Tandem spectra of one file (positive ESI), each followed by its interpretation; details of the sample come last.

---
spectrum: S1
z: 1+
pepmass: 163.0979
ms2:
  81.045: 51  # C4H5N2+ loss of C4H6N2
  82.053: 70
  95.061: 6
  97.077: 3  # C5H9N2+ loss of C3H2N2
  98.072: 6
  121.076: 2
  122.072: 63  # C6H8N3+ loss of C2H3N
  123.079: 100  # C6H9N3+•
  136.087: 13  # C7H10N3+ loss of HCN
  140.082: 23
  146.071: 5
  163.098: 86  # C8H11N4+ precursor
-> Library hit: CCc1noc(C2CN=CNC2)n1; C8H12N4O; [M+H-H2O]+. (Organoheterocyclic compounds). tR 9.5 min.

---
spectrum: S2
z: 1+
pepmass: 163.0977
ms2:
  81.045: 53  # C4H5N2+ loss of C4H6N2
  82.053: 71
  95.061: 5
  97.076: 3  # C5H9N2+ loss of C3H2N2
  98.072: 5
  121.076: 2
  122.071: 54  # C6H8N3+ loss of C2H3N
  123.079: 100  # C6H9N3+•
  136.087: 13  # C7H10N3+ loss of HCN
  140.082: 15
  146.071: 5
  163.098: 70  # C8H11N4+ precursor
-> [M+H-H2O]+ of C8H12N4O; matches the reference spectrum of CCc1noc(C2CN=CNC2)n1. Compound class: Organoheterocyclic compounds. tR 9.9 min.

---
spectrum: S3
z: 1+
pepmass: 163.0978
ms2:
  81.045: 55  # C4H5N2+ loss of C4H6N2
  82.053: 70
  95.061: 6
  97.076: 3  # C5H9N2+ loss of C3H2N2
  98.072: 5
  121.076: 2
  122.071: 59  # C6H8N3+ loss of C2H3N
  123.079: 100  # C6H9N3+•
  136.087: 12  # C7H10N3+ loss of HCN
  140.082: 21
  146.071: 6
  163.098: 79  # C8H11N4+ precursor
-> C8H12N4O, [M+H-H2O]+, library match (level 2). SMILES CCc1noc(C2CN=CNC2)n1. Compound class: Organoheterocyclic compounds. tR 10.2 min.

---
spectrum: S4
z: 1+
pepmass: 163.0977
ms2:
  81.045: 55  # C4H5N2+ loss of C4H6N2
  82.053: 72
  95.061: 6
  98.072: 5
  121.076: 2
  122.071: 60  # C6H8N3+ loss of C2H3N
  123.079: 100  # C6H9N3+•
  136.087: 9  # C7H10N3+ loss of HCN
  140.082: 19
  146.071: 4
  163.098: 78  # C8H11N4+ precursor
-> Level 2: C8H12N4O | [M+H-H2O]+ | CCc1noc(C2CN=CNC2)n1. tR 10.8 min.

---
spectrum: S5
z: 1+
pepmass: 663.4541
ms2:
  383.142: 7  # C22H24O4P+
  439.203: 25  # C26H32O4P+
  495.265: 92  # C30H40O4P+ loss of C12H24
  551.328: 74  # C34H48O4P+ loss of C8H16
  607.391: 100  # C38H56O4P+ loss of C4H8
  663.453: 75  # C42H64O4P+ precursor
-> Putatively Tris(2,4-di-tert-butylphenyl)phosphate (C42H63O4P, [M+H]+): CC(C)(C)c1ccc(OP(=O)(Oc2ccc(C(C)(C)C)cc2C(C)(C)C)Oc2ccc(C(C)(C)C)cc2C(C)(C)C)c(C(C)(C)C)c1. Compound class: Organic acids and derivatives > Organic phosphoric acids and derivatives. tR 11.0 min.

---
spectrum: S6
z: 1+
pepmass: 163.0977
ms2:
  81.045: 53  # C4H5N2+ loss of C4H6N2
  82.053: 68
  95.061: 5
  97.076: 3  # C5H9N2+ loss of C3H2N2
  98.072: 6
  99.056: 2
  122.071: 55  # C6H8N3+ loss of C2H3N
  123.079: 100  # C6H9N3+•
  136.087: 12  # C7H10N3+ loss of HCN
  140.082: 16
  146.071: 5
  163.098: 85  # C8H11N4+ precursor
-> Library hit: CCc1noc(C2CN=CNC2)n1; C8H12N4O; [M+H-H2O]+. Stereochemistry is not determined. tR 11.3 min.

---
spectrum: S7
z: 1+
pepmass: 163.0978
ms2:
  81.045: 58  # C4H5N2+ loss of C4H6N2
  82.053: 70
  95.061: 5
  97.077: 3  # C5H9N2+ loss of C3H2N2
  98.072: 5
  122.072: 57  # C6H8N3+ loss of C2H3N
  123.079: 100  # C6H9N3+•
  136.087: 12  # C7H10N3+ loss of HCN
  140.082: 19
  146.071: 4
  163.098: 86  # C8H11N4+ precursor
-> [M+H-H2O]+ of C8H12N4O; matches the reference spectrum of CCc1noc(C2CN=CNC2)n1. tR 11.6 min.

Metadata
Source: Homo sapiens
Instrument: Q Exactive
Method: Q Exactive
Material: feces
Data set: AMG SeedGrant
Tags: fecal, American gut, uk gut
MassIVE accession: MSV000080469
